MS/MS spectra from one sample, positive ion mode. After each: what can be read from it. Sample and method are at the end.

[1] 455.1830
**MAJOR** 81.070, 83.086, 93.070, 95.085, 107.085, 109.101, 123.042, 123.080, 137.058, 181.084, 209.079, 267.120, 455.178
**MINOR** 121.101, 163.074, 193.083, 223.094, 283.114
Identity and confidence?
Ion C27H28NaO5+, likely [M+Na]+ of C27H28O5; structure open. This ion alone may not settle the call. Estimated probability 0.91. Retention time: 14.1 min.
Peaks:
m/z 81.070 C6H9+
m/z 83.086 C6H11+
m/z 93.070 C7H9+
m/z 95.085 C7H11+
m/z 107.085 C8H11+
m/z 109.101 C8H13+
m/z 121.101 C9H13+
m/z 123.042 C5H8NaO2+
m/z 123.080 C8H11O+
m/z 137.058 C6H10NaO2+
m/z 163.074 C8H12NaO2+
m/z 181.084 C8H14NaO3+
m/z 193.083 C9H14NaO3+
m/z 209.079 C9H14NaO4+
m/z 223.094 C10H16NaO4+
m/z 267.120 C12H20NaO5+
m/z 455.178 precursor

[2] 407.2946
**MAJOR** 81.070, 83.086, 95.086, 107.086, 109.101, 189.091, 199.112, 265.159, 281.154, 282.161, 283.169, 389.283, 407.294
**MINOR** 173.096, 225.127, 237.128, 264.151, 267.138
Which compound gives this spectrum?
The ion is C28H39O2+. Estimated probability 0.94. Retention time: 14.1 min.
Peaks:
m/z 81.070 C6H9+
m/z 83.086 C6H11+
m/z 95.086 C7H11+
m/z 107.086 C8H11+
m/z 109.101 C8H13+
m/z 173.096 C12H13O+
m/z 189.091 C12H13O2+
m/z 199.112 C14H15O+
m/z 225.127 C16H17O+
m/z 237.128 C17H17O+
m/z 264.151 C19H20O+•
m/z 265.159 C19H21O+
m/z 267.138 C18H19O2+
m/z 281.154 C19H21O2+
m/z 282.161 C19H22O2+•
m/z 283.169 C19H23O2+
m/z 389.283 C28H37O+
m/z 407.294 precursor

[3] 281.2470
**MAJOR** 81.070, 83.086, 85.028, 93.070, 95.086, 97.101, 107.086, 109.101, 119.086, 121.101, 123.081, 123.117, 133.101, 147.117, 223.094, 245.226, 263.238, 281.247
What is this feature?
The ion is C18H33O2+. Likely class: Fatty Acyls. Estimated probability 1.00. Retention time: 14.1 min.
Peaks:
m/z 81.070 C6H9+
m/z 83.086 C6H11+
m/z 85.028 C4H5O2+
m/z 93.070 C7H9+
m/z 95.086 C7H11+
m/z 97.101 C7H13+
m/z 107.086 C8H11+
m/z 109.101 C8H13+
m/z 119.086 C9H11+
m/z 121.101 C9H13+
m/z 123.081 C8H11O+
m/z 123.117 C9H15+
m/z 133.101 C10H13+
m/z 147.117 C11H15+
m/z 245.226 C18H29+
m/z 263.238 C18H31O+
m/z 281.247 precursor

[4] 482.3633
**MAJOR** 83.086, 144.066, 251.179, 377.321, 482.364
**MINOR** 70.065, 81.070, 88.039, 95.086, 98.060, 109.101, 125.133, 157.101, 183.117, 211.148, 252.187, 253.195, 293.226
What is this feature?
Level 4: C31H48NO3+. Retention time: 14.1 min.
Peaks:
m/z 70.065 C4H8N+
m/z 81.070 C6H9+
m/z 83.086 C6H11+
m/z 88.039 C3H6NO2+
m/z 95.086 C7H11+
m/z 98.060 C5H8NO+
m/z 109.101 C8H13+
m/z 125.133 C9H17+
m/z 144.066 C6H10NO3+
m/z 157.101 C12H13+
m/z 183.117 C14H15+
m/z 211.148 C16H19+
m/z 251.179 C19H23+
m/z 252.187 C19H24+•
m/z 253.195 C19H25+
m/z 293.226 C22H29+
m/z 377.321 C28H41+
m/z 482.364 precursor

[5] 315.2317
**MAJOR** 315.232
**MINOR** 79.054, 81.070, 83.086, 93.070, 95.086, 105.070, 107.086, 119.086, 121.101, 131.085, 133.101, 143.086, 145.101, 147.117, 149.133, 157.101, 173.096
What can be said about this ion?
The ion is C21H31O2+. Estimated probability 0.99. Retention time: 14.2 min.
Peaks:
m/z 79.054 C6H7+
m/z 81.070 C6H9+
m/z 83.086 C6H11+
m/z 93.070 C7H9+
m/z 95.086 C7H11+
m/z 105.070 C8H9+
m/z 107.086 C8H11+
m/z 119.086 C9H11+
m/z 121.101 C9H13+
m/z 131.085 C10H11+
m/z 133.101 C10H13+
m/z 143.086 C11H11+
m/z 145.101 C11H13+
m/z 147.117 C11H15+
m/z 149.133 C11H17+
m/z 157.101 C12H13+
m/z 173.096 C12H13O+
m/z 315.232 precursor

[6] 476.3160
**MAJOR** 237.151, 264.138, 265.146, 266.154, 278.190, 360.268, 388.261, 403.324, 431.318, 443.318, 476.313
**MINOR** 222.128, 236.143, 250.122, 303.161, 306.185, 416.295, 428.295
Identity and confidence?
C31H42NO3+ fits the precursor and fragments; [M+H]+ of C31H41NO3. Structure not assigned. Retention time: 14.2 min.
Peaks:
m/z 222.128 C16H16N+
m/z 236.143 C17H18N+
m/z 237.151 C17H19N+•
m/z 250.122 C17H16NO+
m/z 264.138 C18H18NO+
m/z 265.146 C18H19NO+•
m/z 266.154 C18H20NO+
m/z 278.190 C20H24N+
m/z 303.161 C21H21NO+•
m/z 306.185 C21H24NO+
m/z 360.268 C26H34N+
m/z 403.324 C29H41N+•
m/z 416.295 C29H38NO+
m/z 428.295 C30H38NO+
m/z 431.318 C30H41NO+•
m/z 476.313 precursor

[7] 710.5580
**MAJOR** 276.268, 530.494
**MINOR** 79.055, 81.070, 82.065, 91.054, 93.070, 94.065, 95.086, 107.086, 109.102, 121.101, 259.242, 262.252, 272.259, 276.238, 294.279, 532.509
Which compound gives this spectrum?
The ion is C41H76NO8+. Likely class: Sphingolipids. Estimated probability 0.95. Retention time: 14.4 min.
Peaks:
m/z 79.055 C6H7+
m/z 81.070 C6H9+
m/z 82.065 C5H8N+
m/z 91.054 C7H7+
m/z 94.065 C6H8N+
m/z 95.086 C7H11+
m/z 121.101 C9H13+
m/z 262.252 C18H32N+
m/z 272.259 C16H34NO2+
m/z 276.268 C19H34N+
m/z 294.279 C19H36NO+
m/z 530.494 C35H64NO2+

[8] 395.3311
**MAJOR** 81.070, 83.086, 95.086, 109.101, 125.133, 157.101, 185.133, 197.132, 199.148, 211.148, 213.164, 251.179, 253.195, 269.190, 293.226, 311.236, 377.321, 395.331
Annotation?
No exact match. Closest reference: Ergosterol, CC(C)C(C)C=CC(C)C1CCC2C3=CC=C4CC(O)CCC4(C)C3CCC21C ([M+H]+ 397.3465), shifted by -2.0157 (-H2). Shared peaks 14, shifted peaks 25. Formula C28H42O, [M+H]+. Most simply two fewer hydrogens (one more ring or double bond), position undetermined. The scaffold is a hypothesis. Retention time: 14.5 min.
Peaks:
m/z 81.070 C6H9+
m/z 83.086 C6H11+
m/z 95.086 C7H11+
m/z 109.101 C8H13+
m/z 125.133 C9H17+
m/z 157.101 C12H13+
m/z 185.133 C14H17+
m/z 197.132 C15H17+
m/z 199.148 C15H19+
m/z 211.148 C16H19+
m/z 213.164 C16H21+
m/z 251.179 C19H23+
m/z 253.195 C19H25+
m/z 269.190 C19H25O+
m/z 293.226 C22H29+
m/z 311.236 C22H31O+
m/z 377.321 C28H41+
m/z 395.331 precursor

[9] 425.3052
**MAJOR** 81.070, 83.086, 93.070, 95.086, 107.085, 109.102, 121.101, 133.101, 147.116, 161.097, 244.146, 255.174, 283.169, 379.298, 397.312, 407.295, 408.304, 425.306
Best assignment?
The ion is C28H41O3+. Estimated probability 0.98. Retention time: 14.5 min.
Peaks:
m/z 81.070 C6H9+
m/z 83.086 C6H11+
m/z 93.070 C7H9+
m/z 95.086 C7H11+
m/z 107.085 C8H11+
m/z 109.102 C8H13+
m/z 121.101 C9H13+
m/z 133.101 C10H13+
m/z 147.116 C11H15+
m/z 161.097 C11H13O+
m/z 244.146 C16H20O2+•
m/z 255.174 C18H23O+
m/z 283.169 C19H23O2+
m/z 379.298 C27H39O+
m/z 397.312 C27H41O2+
m/z 407.295 C28H39O2+
m/z 408.304 C28H40O2+•
m/z 425.306 precursor

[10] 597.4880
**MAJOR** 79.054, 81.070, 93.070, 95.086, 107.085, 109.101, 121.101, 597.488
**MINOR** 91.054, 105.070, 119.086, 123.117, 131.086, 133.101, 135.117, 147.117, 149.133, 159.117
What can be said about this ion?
Best ion formula, uncertain: C39H65O4+. Retention time: 14.5 min.
Peaks:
m/z 79.054 C6H7+
m/z 81.070 C6H9+
m/z 91.054 C7H7+
m/z 93.070 C7H9+
m/z 95.086 C7H11+
m/z 105.070 C8H9+
m/z 107.085 C8H11+
m/z 109.101 C8H13+
m/z 119.086 C9H11+
m/z 121.101 C9H13+
m/z 123.117 C9H15+
m/z 131.086 C10H11+
m/z 133.101 C10H13+
m/z 135.117 C10H15+
m/z 147.117 C11H15+
m/z 149.133 C11H17+
m/z 159.117 C12H15+
m/z 597.488 precursor

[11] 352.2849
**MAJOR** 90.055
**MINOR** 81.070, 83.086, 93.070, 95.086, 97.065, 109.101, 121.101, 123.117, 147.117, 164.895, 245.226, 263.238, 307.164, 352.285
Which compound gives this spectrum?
Level 3: C21H37NO3 | [M+H]+ | FA 18:2 amide of alanine or isomer. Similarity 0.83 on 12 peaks. Retention time: 14.7 min.
Peaks:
m/z 81.070 C6H9+
m/z 83.086 C6H11+
m/z 90.055 C3H8NO2+
m/z 93.070 C7H9+
m/z 95.086 C7H11+
m/z 97.065 C6H9O+
m/z 109.101 C8H13+
m/z 121.101 C9H13+
m/z 123.117 C9H15+
m/z 147.117 C11H15+
m/z 245.226 C18H29+
m/z 263.238 C18H31O+
m/z 352.285 precursor

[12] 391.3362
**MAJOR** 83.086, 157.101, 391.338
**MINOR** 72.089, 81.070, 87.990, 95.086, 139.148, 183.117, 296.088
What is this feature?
Best ion formula, uncertain: C29H43+. Estimated probability 0.78. Retention time: 14.9 min.
Peaks:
m/z 81.070 C6H9+
m/z 83.086 C6H11+
m/z 95.086 C7H11+
m/z 139.148 C10H19+
m/z 157.101 C12H13+
m/z 183.117 C14H15+
m/z 391.338 precursor

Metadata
Source: Ampelomyces
Instrument: Q Exactive
Time: 1 month
Material: fungal Mycelia
Extract: methanol-water (1:1)
Method: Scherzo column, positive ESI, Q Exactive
Title: Tomato Endophyte Positive Mode
